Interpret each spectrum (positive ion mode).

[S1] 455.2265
100.100 11
109.101 14 C8H13+
130.124 30
171.086 11
182.105 11
186.066 11
189.104 13
195.118 11 C15H15+
199.073 11
209.126 11
211.094 50 C9H16NaO4+
227.130 11 C12H19O4+
245.132 30
267.121 105
267.197 10 C16H27O3+
396.222 10
436.293 14
452.244 13
453.165 12
453.279 38
453.337 13
455.225 999 C21H36NaO9+ (precursor)
-> Best ion formula, uncertain: C21H36NaO9+. RT 4.3 min.

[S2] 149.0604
93.069 36 C7H9+ (C2O2 lost)
105.033 171 C7H5O+ (C2H4O lost)
105.074 24
139.008 26
149.059 999 C9H9O2+ (precursor)
-> Composition C9H9O2+; not identified further. Possibly formed in the source. RT 2.6 min.

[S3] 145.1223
83.054 60
89.061 148
101.058 81
103.077 203 C5H11O2+ (C3H6 lost)
104.079 25
107.077 43
109.102 51 C8H13+ (2 H2O lost)
115.037 25
125.103 25
127.113 27 C8H15O+ (H2O lost)
145.122 999 C8H17O2+ (precursor)
-> Likely formula C8H16O2 ([M+H]+, ion C8H17O2+). Likely class: Fatty Acyls. RT 4.6 min.
Ranked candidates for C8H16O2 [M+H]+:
  octanoate, CCCCCCCC(=O)O, p=0.35
  Methyl heptanoate, CCCCCCC(=O)OC, p=0.16
  6-Methylheptanoic acid, CC(C)CCCCC(=O)O, p=0.05
  2-Methylheptanoic acid, CCCCCC(C)C(=O)O, p=0.04
  5-Methylheptanoic acid, CCC(C)CCCC(=O)O, p=0.04
  something else, p=0.36

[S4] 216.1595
94.065 45 C6H8N+
102.036 86
102.057 769 C4H8NO2+
103.061 30
105.035 35 C7H5O+
106.031 42
111.079 103 C7H11O+
123.081 36 C8H11O+ (C3H11NO2 lost)
129.113 38
139.034 29
139.086 25
147.988 24
156.060 31
158.135 26
168.126 28
170.153 503 C10H20NO+ (CH2O2 lost)
171.103 36 C9H15O3+ (C2H7N lost)
171.163 51
193.048 33
197.123 24
198.146 35
216.161 999 C11H22NO3+ (precursor)
-> Likely formula C11H21NO3 ([M+H]+, ion C11H22NO3+). RT 2.3 min.

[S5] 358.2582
84.044 41 C4H6NO+
95.083 22
102.056 174 C4H8NO2+
109.103 35
130.051 787 C5H8NO3+
131.051 29 C9H7O+
148.061 999 C5H10NO4+
149.063 48
211.205 89 C14H27O+
246.236 20
340.253 67
358.258 597 C19H36NO5+ (precursor)
-> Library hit: CCCCCCCCCCCCCC(=O)NC(CCC(=O)O)C(=O)O; C19H35NO5; [M+H]+. Chain, branch and double-bond positions are not determined. RT 5.8 min.

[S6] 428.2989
84.044 54 C4H6NO+
102.055 268 C4H8NO2+
130.051 304 C5H8NO3+
148.060 850 C5H10NO4+
149.064 64
233.227 77 C17H29+
263.239 69 C18H31O+
279.237 62
286.166 55 C14H24NO5+
297.232 54
299.257 298 C18H35O3+
300.268 52 C21H34N+
380.286 48
382.299 127 C22H40NO4+ (CH2O2 lost)
408.271 129
409.273 51
410.226 50
410.288 605 C23H40NO5+ (H2O lost)
411.298 141
412.305 59
426.288 470
428.301 999 C23H42NO6+ (precursor)
-> Likely formula C23H41NO6 ([M+H]+, ion C23H42NO6+). Likely class: Carboxylic acids and derivatives. RT 5.7 min.

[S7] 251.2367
93.071 5
95.085 45 C7H11+
109.098 16
121.100 19 C9H13+
123.103 5
127.115 5
135.111 8
141.129 27 C9H17O+
151.152 13
153.128 35 C10H17O+ (C7H14 lost)
169.159 232 C11H21O+ (C6H10 lost)
170.157 16
195.173 11 C13H23O+ (C4H8 lost)
233.200 6
233.227 12 C17H29+ (H2O lost)
234.221 8
251.236 999 C17H31O+ (precursor)
-> Composition C17H31O+; not identified further. RT 6.4 min.

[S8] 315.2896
83.076 24
85.098 23
95.085 103 C7H11+
105.033 35
109.103 88 C8H13+
111.119 21
125.136 35
137.129 21
141.161 46
149.061 603
150.062 58
151.151 57
165.160 39
221.223 55
239.239 999 C16H31O+ (C3H8O2 lost)
240.236 121
241.255 25
257.251 46 C16H33O2+ (C3H6O lost)
297.234 45
297.277 341 C19H37O2+ (H2O lost)
298.285 107
-> Likely formula C19H38O3 ([M+H]+, ion C19H39O3+). Likely class: Fatty Acyls. RT 7.9 min.
Ranked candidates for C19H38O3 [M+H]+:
  3-hydroxypropyl hexadecanoate, CCCCCCCCCCCCCCCC(=O)OCCCO, p=0.18
  2-hydroxypropyl hexadecanoate, CCCCCCCCCCCCCCCC(=O)OCC(C)O, p=0.05
  something else, p=0.77

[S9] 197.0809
95.033 18 C2H7O4+
99.048 25
105.035 61 C7H5O+ (C3H8O3 lost)
106.041 13
119.085 13 C9H11+ (CH2O4 lost)
125.059 115 C7H9O2+ (C3H4O2 lost)
127.120 12
136.939 12
138.067 14
139.073 31
149.057 12
151.039 248 C8H7O3+ (C2H6O lost)
151.080 17
152.042 13
154.960 14
162.091 16
179.043 32
179.069 181 C10H11O3+ (H2O lost)
180.073 13
181.041 19
181.085 130
197.079 999 C10H13O4+ (precursor)
-> Likely formula C10H12O4 ([M+H]+, ion C10H13O4+). RT 2.2 min.
Ranked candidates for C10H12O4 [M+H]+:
  beta-Hydroxypropiovanillone, COc1cc(C(=O)CCO)ccc1O, p=0.34
  Ethyl vanillate, CCOC(=O)c1ccc(O)c(OC)c1, p=0.07
  2,4'-dihydroxy-3'-methoxypropiophenone, COc1cc(C(=O)C(C)O)ccc1O, p=0.03
  something else, p=0.56

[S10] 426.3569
95.084 97
97.102 157 C7H13+
99.084 161
126.137 73
151.143 80
183.141 78
265.251 999 C18H33O+
266.226 91
266.252 214
279.229 143 C18H31O2+
280.252 98
281.246 111 C18H33O2+
282.286 96
283.257 171
292.262 704 C19H34NO+
293.216 104
293.264 185
295.221 73
408.348 867 C25H46NO3+ (H2O lost)
409.355 129
410.323 109 C24H44NO4+ (CH4 lost)
424.301 110
-> Composition C25H48NO4+; not identified further. RT 7.6 min.

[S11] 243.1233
93.070 31
99.008 33
107.049 25
107.086 21
109.028 42 C6H5O2+
119.080 32
133.101 83 C10H13+
151.112 77 C10H15O+ (C2H4O4 lost)
155.102 44
161.095 121 C11H13O+ (CH6O4 lost)
179.108 231 C11H15O2+ (CH2O2 + H2O lost)
180.110 31
189.094 136
197.116 139 C11H17O3+ (CH2O2 lost)
198.125 38
207.101 174 C12H15O3+ (2 H2O lost)
225.112 999 C12H17O4+ (H2O lost)
226.117 122
243.122 581 C12H19O5+ (precursor)
-> Composition C12H19O5+; not identified further. RT 3.5 min.

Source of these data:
Species: Homo sapiens
Acquired on: maXis
Extract: 80% methanol
Clinical group: deceased
Material: skin swab
Treatment: decomposition of donor body outdoors
Method: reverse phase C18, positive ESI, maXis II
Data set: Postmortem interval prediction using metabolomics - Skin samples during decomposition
